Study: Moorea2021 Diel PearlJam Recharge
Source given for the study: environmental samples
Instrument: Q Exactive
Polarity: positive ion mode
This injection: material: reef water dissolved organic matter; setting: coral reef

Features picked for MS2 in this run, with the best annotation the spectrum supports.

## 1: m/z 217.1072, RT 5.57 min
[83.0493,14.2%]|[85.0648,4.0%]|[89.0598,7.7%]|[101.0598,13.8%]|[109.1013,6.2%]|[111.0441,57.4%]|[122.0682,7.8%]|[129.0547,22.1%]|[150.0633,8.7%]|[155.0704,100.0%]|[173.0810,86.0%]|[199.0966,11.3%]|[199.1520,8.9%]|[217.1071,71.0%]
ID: The ion is C10H17O5+. Confidence 0.99.
Fragment ions: 83.0493 C5H7O+; 85.0648 C5H9O+; 89.0598 C4H9O2+; 101.0598 C5H9O2+; 109.1013 C8H13+; 111.0441 C6H7O2+; 129.0547 C6H9O3+ (loss of C4H8O2); 155.0704 C8H11O3+ (loss of C2H6O2); 173.0810 C8H13O4+ (loss of C2H4O); 199.0966 C10H15O4+ (loss of H2O); 217.1071 C10H17O5+ precursor

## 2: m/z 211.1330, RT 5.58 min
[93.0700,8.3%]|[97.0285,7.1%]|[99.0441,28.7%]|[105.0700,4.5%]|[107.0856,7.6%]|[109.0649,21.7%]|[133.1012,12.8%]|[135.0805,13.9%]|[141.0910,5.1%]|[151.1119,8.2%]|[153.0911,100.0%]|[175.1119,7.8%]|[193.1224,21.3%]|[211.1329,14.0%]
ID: The ion is C12H19O3+. Confidence 1.00.
Fragment ions: 93.0700 C7H9+; 97.0285 C5H5O2+; 99.0441 C5H7O2+; 105.0700 C8H9+; 107.0856 C8H11+; 109.0649 C7H9O+; 133.1012 C10H13+ (loss of C2H6O3); 135.0805 C9H11O+ (loss of C3H8O2); 141.0910 C8H13O2+ (loss of C4H6O); 151.1119 C10H15O+ (loss of C2H4O2); 153.0911 C9H13O2+ (loss of C3H6O); 175.1119 C12H15O+ (loss of 2 H2O); 193.1224 C12H17O2+ (loss of H2O); 211.1329 C12H19O3+ precursor

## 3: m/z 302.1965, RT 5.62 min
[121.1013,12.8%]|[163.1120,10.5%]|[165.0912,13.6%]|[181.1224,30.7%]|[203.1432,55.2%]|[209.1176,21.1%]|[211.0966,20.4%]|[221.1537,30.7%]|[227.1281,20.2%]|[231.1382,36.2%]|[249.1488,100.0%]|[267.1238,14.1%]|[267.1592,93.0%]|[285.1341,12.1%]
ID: Ion C15H28NO5+, likely [M+NH4]+ of C15H24O5; structure open. Confidence 0.99.
Fragment ions: 121.1013 C9H13+; 163.1120 C11H15O+; 165.0912 C10H13O2+; 181.1224 C11H17O2+; 203.1432 C14H19O+ (loss of CH9NO4); 209.1176 C12H17O3+ (loss of C3H11NO2); 221.1537 C14H21O2+ (loss of CH7NO3); 227.1281 C12H19O4+ (loss of C3H9NO); 231.1382 C15H19O2+ (loss of H9NO3); 249.1488 C15H21O3+ (loss of 2 H2O + NH3); 267.1592 C15H23O4+ (loss of H2O + NH3)

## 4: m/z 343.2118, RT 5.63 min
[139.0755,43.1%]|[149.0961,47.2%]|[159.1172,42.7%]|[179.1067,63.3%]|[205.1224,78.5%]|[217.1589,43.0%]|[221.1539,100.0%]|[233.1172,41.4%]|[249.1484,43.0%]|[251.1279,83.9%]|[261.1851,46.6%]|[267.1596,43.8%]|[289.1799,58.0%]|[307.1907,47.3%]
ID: Ion C18H31O6+, likely [M+H]+ of C18H30O6; structure open. Confidence 0.91.
Fragment ions: 139.0755 C8H11O2+; 149.0961 C10H13O+; 159.1172 C12H15+; 179.1067 C11H15O2+; 217.1589 C15H21O+; 221.1539 C14H21O2+; 249.1484 C15H21O3+ (loss of C3H10O3); 261.1851 C17H25O2+ (loss of CH6O4); 267.1596 C15H23O4+ (loss of C3H8O2); 289.1799 C18H25O3+ (loss of 3 H2O); 307.1907 C18H27O4+ (loss of 2 H2O)

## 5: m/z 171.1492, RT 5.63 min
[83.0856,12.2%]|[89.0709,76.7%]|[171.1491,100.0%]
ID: Ion C9H19N2O+, likely [M+H]+ of C9H18N2O; structure open. Confidence 0.94.
Possible structures for C9H18N2O [M+H]+ (probability): 2-amino-N-cyclohexylpropanamide, CC(N)C(=O)NC1CCCCC1 (8%); 2-(methylamino)-N-(1-methylcyclopentyl)acetamide, CNCC(=O)NC1(C)CCCC1 (4%); 1-Cyclohexyl-3-ethylurea, CCNC(=O)NC1CCCCC1 (4%); not listed (84%)
Fragment ions: 83.0856 C6H11+ (loss of C3H8N2O); 89.0709 C3H9N2O+ (loss of C6H10); 171.1491 C9H19N2O+ precursor

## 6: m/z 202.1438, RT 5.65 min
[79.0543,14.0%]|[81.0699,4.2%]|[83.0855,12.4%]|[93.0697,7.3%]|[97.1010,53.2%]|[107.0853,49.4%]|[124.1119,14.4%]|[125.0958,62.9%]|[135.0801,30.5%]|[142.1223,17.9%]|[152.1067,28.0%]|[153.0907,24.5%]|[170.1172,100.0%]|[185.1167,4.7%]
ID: The ion is C10H20NO3+. Confidence 1.00.
Fragment ions: 79.0543 C6H7+; 81.0699 C6H9+; 83.0855 C6H11+; 93.0697 C7H9+; 97.1010 C7H13+; 107.0853 C8H11+ (loss of C2H9NO3); 124.1119 C8H14N+ (loss of C2H6O3); 125.0958 C8H13O+ (loss of C2H7NO2); 135.0801 C9H11O+ (loss of CH9NO2); 142.1223 C8H16NO+ (loss of C2H4O2); 152.1067 C9H14NO+ (loss of CH6O2); 153.0907 C9H13O2+ (loss of CH7NO); 170.1172 C9H16NO2+ (loss of CH4O); 185.1167 C10H17O3+ (loss of NH3)

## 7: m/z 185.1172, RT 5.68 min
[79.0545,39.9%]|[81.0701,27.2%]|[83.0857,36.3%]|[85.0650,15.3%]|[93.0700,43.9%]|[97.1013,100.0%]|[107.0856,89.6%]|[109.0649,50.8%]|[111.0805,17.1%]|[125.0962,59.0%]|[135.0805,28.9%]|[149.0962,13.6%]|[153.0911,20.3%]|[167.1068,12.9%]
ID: The ion is C10H17O3+. Confidence 1.00.
Fragment ions: 79.0545 C6H7+; 81.0701 C6H9+; 83.0857 C6H11+; 85.0650 C5H9O+; 93.0700 C7H9+ (loss of C3H8O3); 97.1013 C7H13+ (loss of C3H4O3); 107.0856 C8H11+ (loss of C2H6O3); 109.0649 C7H9O+ (loss of C3H8O2); 111.0805 C7H11O+ (loss of C3H6O2); 125.0962 C8H13O+ (loss of C2H4O2); 135.0805 C9H11O+ (loss of CH6O2); 149.0962 C10H13O+ (loss of 2 H2O); 153.0911 C9H13O2+ (loss of CH4O); 167.1068 C10H15O2+ (loss of H2O)

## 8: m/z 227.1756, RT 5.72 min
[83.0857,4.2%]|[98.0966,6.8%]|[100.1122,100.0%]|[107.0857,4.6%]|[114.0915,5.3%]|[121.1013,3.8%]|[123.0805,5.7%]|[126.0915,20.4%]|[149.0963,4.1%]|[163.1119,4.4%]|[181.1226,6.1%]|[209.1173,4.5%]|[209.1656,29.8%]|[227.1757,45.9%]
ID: The ion is C12H23N2O2+. Confidence 0.99.
Fragment ions: 83.0857 C6H11+; 98.0966 C6H12N+; 100.1122 C6H14N+; 107.0857 C8H11+; 114.0915 C6H12NO+; 123.0805 C8H11O+; 126.0915 C7H12NO+; 149.0963 C10H13O+ (loss of C2H10N2O); 163.1119 C11H15O+ (loss of CH8N2O); 181.1226 C11H17O2+ (loss of CH6N2); 209.1656 C12H21N2O+ (loss of H2O); 227.1757 C12H23N2O2+ precursor

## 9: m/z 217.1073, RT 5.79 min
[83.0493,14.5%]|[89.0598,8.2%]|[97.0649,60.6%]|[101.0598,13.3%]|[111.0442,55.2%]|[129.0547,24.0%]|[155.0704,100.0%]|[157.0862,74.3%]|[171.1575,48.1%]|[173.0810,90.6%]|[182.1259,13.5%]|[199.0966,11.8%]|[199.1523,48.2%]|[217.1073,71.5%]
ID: The ion is C10H17O5+. Confidence 0.95.
Fragment ions: 83.0493 C5H7O+; 89.0598 C4H9O2+; 97.0649 C6H9O+; 101.0598 C5H9O2+; 111.0442 C6H7O2+; 129.0547 C6H9O3+ (loss of C4H8O2); 155.0704 C8H11O3+ (loss of C2H6O2); 157.0862 C8H13O3+ (loss of C2H4O2); 173.0810 C8H13O4+ (loss of C2H4O); 199.0966 C10H15O4+ (loss of H2O); 217.1073 C10H17O5+ precursor

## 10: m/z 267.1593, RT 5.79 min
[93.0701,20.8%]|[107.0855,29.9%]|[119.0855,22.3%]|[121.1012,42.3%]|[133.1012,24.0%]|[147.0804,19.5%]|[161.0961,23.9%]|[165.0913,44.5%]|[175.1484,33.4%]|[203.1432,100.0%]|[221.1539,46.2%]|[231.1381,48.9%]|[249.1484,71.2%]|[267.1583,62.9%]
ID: The ion is C15H23O4+. Confidence 1.00.
Fragment ions: 93.0701 C7H9+; 107.0855 C8H11+; 119.0855 C9H11+; 121.1012 C9H13+; 133.1012 C10H13+; 147.0804 C10H11O+; 161.0961 C11H13O+; 165.0913 C10H13O2+; 175.1484 C13H19+ (loss of C2H4O4); 203.1432 C14H19O+ (loss of CH2O2 + H2O); 221.1539 C14H21O2+ (loss of CH2O2); 231.1381 C15H19O2+ (loss of 2 H2O); 249.1484 C15H21O3+ (loss of H2O); 267.1583 C15H23O4+ precursor

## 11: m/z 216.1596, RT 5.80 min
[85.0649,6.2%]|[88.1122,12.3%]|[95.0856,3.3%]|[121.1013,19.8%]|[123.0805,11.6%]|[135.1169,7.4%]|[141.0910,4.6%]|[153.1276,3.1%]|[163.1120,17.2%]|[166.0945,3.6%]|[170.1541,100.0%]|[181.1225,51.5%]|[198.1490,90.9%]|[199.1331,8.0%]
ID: Ion C11H22NO3+, likely [M+H]+ of C11H21NO3; structure open. Class: Fatty Acyls. Confidence 0.95.
Possible structures for C11H21NO3 [M+H]+ (probability): 6-oxo-6-(pentylamino)hexanoic acid, CCCCCNC(=O)CCCCC(=O)O (39%); 6-(3-methylbutylamino)-6-oxohexanoic acid, CC(C)CCNC(=O)CCCCC(=O)O (19%); 6-(2-methylbutylamino)-6-oxohexanoic acid, CCC(C)CNC(=O)CCCCC(=O)O (9%); not listed (33%)
Fragment ions: 85.0649 C5H9O+; 88.1122 C5H14N+; 121.1013 C9H13+ (loss of C2H9NO3); 123.0805 C8H11O+ (loss of C3H11NO2); 135.1169 C10H15+ (loss of CH7NO3); 141.0910 C8H13O2+ (loss of C3H9NO); 163.1120 C11H15O+ (loss of 2 H2O + NH3); 170.1541 C10H20NO+ (loss of CH2O2); 181.1225 C11H17O2+ (loss of H2O + NH3); 198.1490 C11H20NO2+ (loss of H2O); 199.1331 C11H19O3+ (loss of NH3)

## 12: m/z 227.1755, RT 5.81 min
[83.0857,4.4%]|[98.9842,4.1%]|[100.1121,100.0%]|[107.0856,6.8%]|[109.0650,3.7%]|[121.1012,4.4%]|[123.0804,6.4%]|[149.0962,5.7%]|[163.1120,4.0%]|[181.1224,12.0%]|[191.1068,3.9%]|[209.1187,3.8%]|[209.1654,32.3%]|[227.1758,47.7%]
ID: The ion is C12H23N2O2+. Confidence 1.00.
Fragment ions: 83.0857 C6H11+; 100.1121 C6H14N+; 107.0856 C8H11+; 121.1012 C9H13+; 123.0804 C8H11O+; 149.0962 C10H13O+ (loss of C2H10N2O); 163.1120 C11H15O+ (loss of CH8N2O); 181.1224 C11H17O2+ (loss of CH6N2); 209.1654 C12H21N2O+ (loss of H2O); 227.1758 C12H23N2O2+ precursor

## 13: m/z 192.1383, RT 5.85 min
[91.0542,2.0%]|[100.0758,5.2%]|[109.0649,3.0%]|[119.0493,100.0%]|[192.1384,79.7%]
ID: The ion is C12H18NO+. Confidence 1.00.
Fragment ions: 100.0758 C5H10NO+ (loss of C7H8); 119.0493 C8H7O+ (loss of C4H11N); 192.1384 C12H18NO+ precursor

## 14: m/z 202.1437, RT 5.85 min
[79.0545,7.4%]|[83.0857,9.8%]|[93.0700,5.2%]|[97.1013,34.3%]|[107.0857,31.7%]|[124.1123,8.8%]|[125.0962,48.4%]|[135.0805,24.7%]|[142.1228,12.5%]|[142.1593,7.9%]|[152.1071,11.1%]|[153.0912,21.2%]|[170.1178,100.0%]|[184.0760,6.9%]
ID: The ion is C10H20NO3+. Confidence 1.00.
Fragment ions: 79.0545 C6H7+; 83.0857 C6H11+; 93.0700 C7H9+; 97.1013 C7H13+; 107.0857 C8H11+ (loss of C2H9NO3); 124.1123 C8H14N+ (loss of C2H6O3); 125.0962 C8H13O+ (loss of C2H7NO2); 135.0805 C9H11O+ (loss of CH9NO2); 142.1228 C8H16NO+ (loss of C2H4O2); 152.1071 C9H14NO+ (loss of CH6O2); 153.0912 C9H13O2+ (loss of CH7NO); 170.1178 C9H16NO2+ (loss of CH4O)

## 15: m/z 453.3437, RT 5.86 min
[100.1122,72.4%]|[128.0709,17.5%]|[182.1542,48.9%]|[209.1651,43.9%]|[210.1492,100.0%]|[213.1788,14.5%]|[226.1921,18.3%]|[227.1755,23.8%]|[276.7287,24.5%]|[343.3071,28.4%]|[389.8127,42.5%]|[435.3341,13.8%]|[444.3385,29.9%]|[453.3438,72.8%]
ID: The ion is C24H45N4O4+. Confidence 1.00.
Fragment ions: 100.1122 C6H14N+; 128.0709 C6H10NO2+; 182.1542 C11H20NO+; 209.1651 C12H21N2O+; 210.1492 C12H20NO2+; 226.1921 C12H24N3O+; 227.1755 C12H23N2O2+; 343.3071 C18H39N4O2+; 435.3341 C24H43N4O3+ (loss of H2O); 453.3438 C24H45N4O4+ precursor

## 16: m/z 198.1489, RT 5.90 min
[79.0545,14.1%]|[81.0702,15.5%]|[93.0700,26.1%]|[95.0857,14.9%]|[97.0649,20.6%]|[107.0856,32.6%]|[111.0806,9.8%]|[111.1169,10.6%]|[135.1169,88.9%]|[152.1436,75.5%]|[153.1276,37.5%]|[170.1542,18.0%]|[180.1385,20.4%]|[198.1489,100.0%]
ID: The ion is C11H20NO2+. Confidence 1.00.
Fragment ions: 79.0545 C6H7+; 81.0702 C6H9+; 93.0700 C7H9+; 95.0857 C7H11+; 97.0649 C6H9O+; 107.0856 C8H11+ (loss of C3H9NO2); 111.0806 C7H11O+ (loss of C4H9NO); 111.1169 C8H15+ (loss of C3H5NO2); 135.1169 C10H15+ (loss of CH5NO2); 152.1436 C10H18N+ (loss of CH2O2); 153.1276 C10H17O+ (loss of CH3NO); 170.1542 C10H20NO+ (loss of CO); 180.1385 C11H18NO+ (loss of H2O); 198.1489 C11H20NO2+ precursor

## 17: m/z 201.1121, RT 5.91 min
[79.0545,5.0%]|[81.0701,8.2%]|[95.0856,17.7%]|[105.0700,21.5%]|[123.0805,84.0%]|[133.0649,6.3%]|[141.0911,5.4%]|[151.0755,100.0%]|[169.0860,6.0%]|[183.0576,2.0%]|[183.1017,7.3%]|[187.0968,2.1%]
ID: The ion is C10H17O4+. Confidence 1.00.
Fragment ions: 79.0545 C6H7+; 81.0701 C6H9+; 95.0856 C7H11+; 105.0700 C8H9+ (loss of C2H8O4); 123.0805 C8H11O+ (loss of C2H6O3); 133.0649 C9H9O+ (loss of CH8O3); 141.0911 C8H13O2+ (loss of C2H4O2); 151.0755 C9H11O2+ (loss of CH6O2); 169.0860 C9H13O3+ (loss of CH4O); 183.1017 C10H15O3+ (loss of H2O)

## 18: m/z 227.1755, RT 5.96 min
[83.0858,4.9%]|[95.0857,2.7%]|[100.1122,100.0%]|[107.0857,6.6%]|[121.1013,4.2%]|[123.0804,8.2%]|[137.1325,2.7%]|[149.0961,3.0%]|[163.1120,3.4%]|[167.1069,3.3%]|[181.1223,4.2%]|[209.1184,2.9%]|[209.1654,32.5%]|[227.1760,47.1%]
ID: The ion is C12H23N2O2+. Confidence 1.00.
Fragment ions: 83.0858 C6H11+; 100.1122 C6H14N+; 107.0857 C8H11+; 121.1013 C9H13+; 123.0804 C8H11O+; 181.1223 C11H17O2+ (loss of CH6N2); 209.1654 C12H21N2O+ (loss of H2O); 227.1760 C12H23N2O2+ precursor

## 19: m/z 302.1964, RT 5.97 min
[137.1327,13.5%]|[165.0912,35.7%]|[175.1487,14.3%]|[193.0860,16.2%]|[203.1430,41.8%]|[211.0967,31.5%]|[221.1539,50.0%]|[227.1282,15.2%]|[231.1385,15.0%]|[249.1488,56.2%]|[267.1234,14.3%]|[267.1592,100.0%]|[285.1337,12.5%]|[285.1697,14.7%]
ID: Ion C15H28NO5+, likely [M+NH4]+ of C15H24O5; structure open. Confidence 0.95.
Fragment ions: 137.1327 C10H17+; 165.0912 C10H13O2+; 175.1487 C13H19+; 203.1430 C14H19O+ (loss of CH9NO4); 221.1539 C14H21O2+ (loss of CH7NO3); 227.1282 C12H19O4+ (loss of C3H9NO); 231.1385 C15H19O2+ (loss of H9NO3); 249.1488 C15H21O3+ (loss of 2 H2O + NH3); 267.1592 C15H23O4+ (loss of H2O + NH3); 285.1697 C15H25O5+ (loss of NH3)

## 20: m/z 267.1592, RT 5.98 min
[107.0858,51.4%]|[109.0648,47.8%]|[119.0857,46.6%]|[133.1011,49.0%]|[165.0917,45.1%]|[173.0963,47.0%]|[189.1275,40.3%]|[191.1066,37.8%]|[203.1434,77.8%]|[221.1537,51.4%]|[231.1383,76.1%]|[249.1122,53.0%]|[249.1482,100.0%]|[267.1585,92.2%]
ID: The ion is C15H23O4+. Class: Prenol lipids. Confidence 1.00.
Fragment ions: 107.0858 C8H11+; 109.0648 C7H9O+; 119.0857 C9H11+; 133.1011 C10H13+; 165.0917 C10H13O2+; 173.0963 C12H13O+ (loss of C3H10O3); 189.1275 C13H17O+ (loss of C2H6O3); 191.1066 C12H15O2+ (loss of C3H8O2); 203.1434 C14H19O+ (loss of CH2O2 + H2O); 221.1537 C14H21O2+ (loss of CH2O2); 231.1383 C15H19O2+ (loss of 2 H2O); 249.1482 C15H21O3+ (loss of H2O); 267.1585 C15H23O4+ precursor

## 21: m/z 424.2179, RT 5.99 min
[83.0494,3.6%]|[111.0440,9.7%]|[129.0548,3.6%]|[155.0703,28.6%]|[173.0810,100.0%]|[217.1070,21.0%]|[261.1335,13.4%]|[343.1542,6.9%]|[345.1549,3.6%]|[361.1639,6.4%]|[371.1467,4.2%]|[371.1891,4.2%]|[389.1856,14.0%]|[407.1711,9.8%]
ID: Ion C18H34NO10+, likely [M+NH4]+ of C18H30O10; structure open. Class: Carboxylic acids and derivatives. Confidence 0.96.
Possible structures for C18H30O10 [M+NH4]+ (probability): O=C(O)CCCCC(=O)OCCOCCOCCOC(=O)CCCCC(=O)O (30%); O=C(CCCCC(=O)OCCOC(=O)CCCCC(=O)OCCO)OCCO (5%); O=C(O)CCCCC(=O)OCCOCCOC(=O)CCCCC(=O)OCCO (in silico) (3%); not listed (62%)
Fragment ions: 111.0440 C6H7O2+; 155.0703 C8H11O3+; 173.0810 C8H13O4+; 217.1070 C10H17O5+; 261.1335 C12H21O6+

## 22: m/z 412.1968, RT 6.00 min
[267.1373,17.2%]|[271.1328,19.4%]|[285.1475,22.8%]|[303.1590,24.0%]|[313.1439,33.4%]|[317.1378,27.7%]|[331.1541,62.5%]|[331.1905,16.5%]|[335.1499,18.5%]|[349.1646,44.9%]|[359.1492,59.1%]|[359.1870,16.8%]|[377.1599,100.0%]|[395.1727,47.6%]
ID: Ion C20H30NO8+, likely [M+NH4]+ of C20H26O8; structure open. Confidence 0.97.
Fragment ions: 271.1328 C17H19O3+; 303.1590 C18H23O4+; 313.1439 C19H21O4+ (loss of CH9NO4); 317.1378 C18H21O5+ (loss of C2H9NO3); 331.1541 C19H23O5+ (loss of CH7NO3); 335.1499 C18H23O6+ (loss of C2H7NO2); 349.1646 C19H25O6+ (loss of CH5NO2); 359.1492 C20H23O6+ (loss of 2 H2O + NH3); 377.1599 C20H25O7+ (loss of H2O + NH3)

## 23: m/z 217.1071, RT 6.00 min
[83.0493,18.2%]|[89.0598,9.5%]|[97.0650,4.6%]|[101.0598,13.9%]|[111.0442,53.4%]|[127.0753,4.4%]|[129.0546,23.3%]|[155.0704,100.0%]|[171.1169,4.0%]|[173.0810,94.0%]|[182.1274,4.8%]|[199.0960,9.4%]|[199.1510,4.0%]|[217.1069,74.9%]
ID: The ion is C10H17O5+. Confidence 0.99.
Fragment ions: 83.0493 C5H7O+; 89.0598 C4H9O2+; 97.0650 C6H9O+; 101.0598 C5H9O2+; 111.0442 C6H7O2+; 127.0753 C7H11O2+ (loss of C3H6O3); 129.0546 C6H9O3+ (loss of C4H8O2); 155.0704 C8H11O3+ (loss of C2H6O2); 173.0810 C8H13O4+ (loss of C2H4O); 199.0960 C10H15O4+ (loss of H2O); 217.1069 C10H17O5+ precursor

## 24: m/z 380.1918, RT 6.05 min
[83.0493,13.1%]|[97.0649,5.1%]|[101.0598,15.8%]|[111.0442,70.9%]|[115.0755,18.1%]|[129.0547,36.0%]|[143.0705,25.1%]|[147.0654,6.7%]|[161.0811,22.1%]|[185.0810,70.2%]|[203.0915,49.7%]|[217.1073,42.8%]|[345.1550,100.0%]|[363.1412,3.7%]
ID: Ion C16H30NO9+, likely [M+NH4]+ of C16H26O9; structure open. Confidence 1.00.
Fragment ions: 83.0493 C5H7O+; 97.0649 C6H9O+; 101.0598 C5H9O2+; 111.0442 C6H7O2+; 115.0755 C6H11O2+; 129.0547 C6H9O3+; 143.0705 C7H11O3+; 147.0654 C6H11O4+; 161.0811 C7H13O4+; 185.0810 C9H13O4+; 203.0915 C9H15O5+; 217.1073 C10H17O5+; 345.1550 C16H25O8+ (loss of H2O + NH3)

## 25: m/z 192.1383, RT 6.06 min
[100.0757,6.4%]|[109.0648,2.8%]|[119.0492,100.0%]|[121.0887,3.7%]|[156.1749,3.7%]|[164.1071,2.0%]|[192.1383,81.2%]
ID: The ion is C12H18NO+. Class: Benzene and substituted derivatives. Confidence 1.00.
Fragment ions: 100.0757 C5H10NO+ (loss of C7H8); 119.0492 C8H7O+ (loss of C4H11N); 192.1383 C12H18NO+ precursor

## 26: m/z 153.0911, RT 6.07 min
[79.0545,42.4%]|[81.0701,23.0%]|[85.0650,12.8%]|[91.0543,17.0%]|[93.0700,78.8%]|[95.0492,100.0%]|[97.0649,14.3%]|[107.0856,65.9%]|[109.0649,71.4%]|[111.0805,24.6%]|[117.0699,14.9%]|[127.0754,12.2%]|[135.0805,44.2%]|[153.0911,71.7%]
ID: The ion is C9H13O2+. Confidence 1.00.
Fragment ions: 79.0545 C6H7+ (loss of C3H6O2); 81.0701 C6H9+ (loss of C3H4O2); 85.0650 C5H9O+ (loss of C4H4O); 91.0543 C7H7+ (loss of C2H6O2); 93.0700 C7H9+ (loss of C2H4O2); 95.0492 C6H7O+ (loss of C3H6O); 97.0649 C6H9O+ (loss of C3H4O); 107.0856 C8H11+ (loss of CH2O2); 109.0649 C7H9O+ (loss of C2H4O); 111.0805 C7H11O+ (loss of C2H2O); 117.0699 C9H9+ (loss of 2 H2O); 127.0754 C7H11O2+ (loss of C2H2); 135.0805 C9H11O+ (loss of H2O); 153.0911 C9H13O2+ precursor

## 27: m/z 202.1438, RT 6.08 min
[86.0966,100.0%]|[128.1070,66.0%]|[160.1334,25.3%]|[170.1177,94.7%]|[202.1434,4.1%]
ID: The ion is C10H20NO3+. Confidence 1.00.
Fragment ions: 86.0966 C5H12N+; 128.1070 C7H14NO+ (loss of C3H6O2); 160.1334 C8H18NO2+ (loss of C2H2O); 170.1177 C9H16NO2+ (loss of CH4O); 202.1434 C10H20NO3+ precursor

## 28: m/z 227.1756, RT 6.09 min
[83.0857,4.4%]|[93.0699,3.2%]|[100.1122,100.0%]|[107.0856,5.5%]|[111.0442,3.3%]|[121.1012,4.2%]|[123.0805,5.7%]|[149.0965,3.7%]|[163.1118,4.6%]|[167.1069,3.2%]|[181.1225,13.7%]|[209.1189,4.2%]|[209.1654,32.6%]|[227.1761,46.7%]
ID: The ion is C12H23N2O2+. Confidence 1.00.
Fragment ions: 83.0857 C6H11+; 100.1122 C6H14N+; 107.0856 C8H11+; 121.1012 C9H13+; 123.0805 C8H11O+; 163.1118 C11H15O+ (loss of CH8N2O); 181.1225 C11H17O2+ (loss of CH6N2); 209.1654 C12H21N2O+ (loss of H2O); 227.1761 C12H23N2O2+ precursor

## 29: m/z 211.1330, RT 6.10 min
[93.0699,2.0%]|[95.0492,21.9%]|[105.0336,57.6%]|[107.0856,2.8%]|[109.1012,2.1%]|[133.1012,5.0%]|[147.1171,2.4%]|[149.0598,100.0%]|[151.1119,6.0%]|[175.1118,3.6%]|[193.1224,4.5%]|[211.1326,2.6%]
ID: The ion is C12H19O3+. Confidence 1.00.
Fragment ions: 95.0492 C6H7O+; 105.0336 C7H5O+; 133.1012 C10H13+ (loss of C2H6O3); 149.0598 C9H9O2+ (loss of C3H10O); 151.1119 C10H15O+ (loss of C2H4O2); 193.1224 C12H17O2+ (loss of H2O); 211.1326 C12H19O3+ precursor

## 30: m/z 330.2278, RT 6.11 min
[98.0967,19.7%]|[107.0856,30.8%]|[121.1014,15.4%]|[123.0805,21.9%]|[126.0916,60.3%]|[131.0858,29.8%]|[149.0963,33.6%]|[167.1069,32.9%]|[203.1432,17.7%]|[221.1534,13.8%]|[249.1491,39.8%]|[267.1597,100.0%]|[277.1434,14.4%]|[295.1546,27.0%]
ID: The ion is C17H32NO5+. Confidence 0.96.
Fragment ions: 107.0856 C8H11+; 121.1014 C9H13+; 123.0805 C8H11O+; 131.0858 C10H11+; 149.0963 C10H13O+; 167.1069 C10H15O2+; 203.1432 C14H19O+; 221.1534 C14H21O2+; 249.1491 C15H21O3+ (loss of C2H11NO2); 267.1597 C15H23O4+ (loss of C2H9NO)

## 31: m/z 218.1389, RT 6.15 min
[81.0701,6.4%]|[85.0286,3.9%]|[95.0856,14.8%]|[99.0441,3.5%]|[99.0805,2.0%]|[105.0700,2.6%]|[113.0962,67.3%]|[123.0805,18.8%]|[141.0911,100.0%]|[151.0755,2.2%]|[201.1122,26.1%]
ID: The ion is C10H20NO4+. Confidence 1.00.
Fragment ions: 81.0701 C6H9+; 95.0856 C7H11+; 113.0962 C7H13O+; 123.0805 C8H11O+ (loss of C2H9NO3); 141.0911 C8H13O2+ (loss of C2H7NO2); 201.1122 C10H17O4+ (loss of NH3)

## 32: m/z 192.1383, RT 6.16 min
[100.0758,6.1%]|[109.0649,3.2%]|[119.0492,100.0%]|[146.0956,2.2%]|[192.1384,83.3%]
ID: The ion is C12H18NO+. Class: Benzene and substituted derivatives. Confidence 1.00.
Fragment ions: 100.0758 C5H10NO+ (loss of C7H8); 119.0492 C8H7O+ (loss of C4H11N); 192.1384 C12H18NO+ precursor

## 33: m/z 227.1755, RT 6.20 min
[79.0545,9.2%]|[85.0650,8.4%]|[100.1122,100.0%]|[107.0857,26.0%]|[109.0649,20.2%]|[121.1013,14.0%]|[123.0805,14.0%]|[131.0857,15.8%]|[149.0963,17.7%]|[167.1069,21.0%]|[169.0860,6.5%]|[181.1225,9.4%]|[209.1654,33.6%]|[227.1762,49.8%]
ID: The ion is C12H23N2O2+. Confidence 0.94.
Fragment ions: 79.0545 C6H7+; 85.0650 C5H9O+; 100.1122 C6H14N+; 107.0857 C8H11+; 109.0649 C7H9O+; 121.1013 C9H13+; 123.0805 C8H11O+; 131.0857 C10H11+ (loss of C2H12N2O2); 149.0963 C10H13O+ (loss of C2H10N2O); 167.1069 C10H15O2+ (loss of C2H8N2); 181.1225 C11H17O2+ (loss of CH6N2); 209.1654 C12H21N2O+ (loss of H2O); 227.1762 C12H23N2O2+ precursor
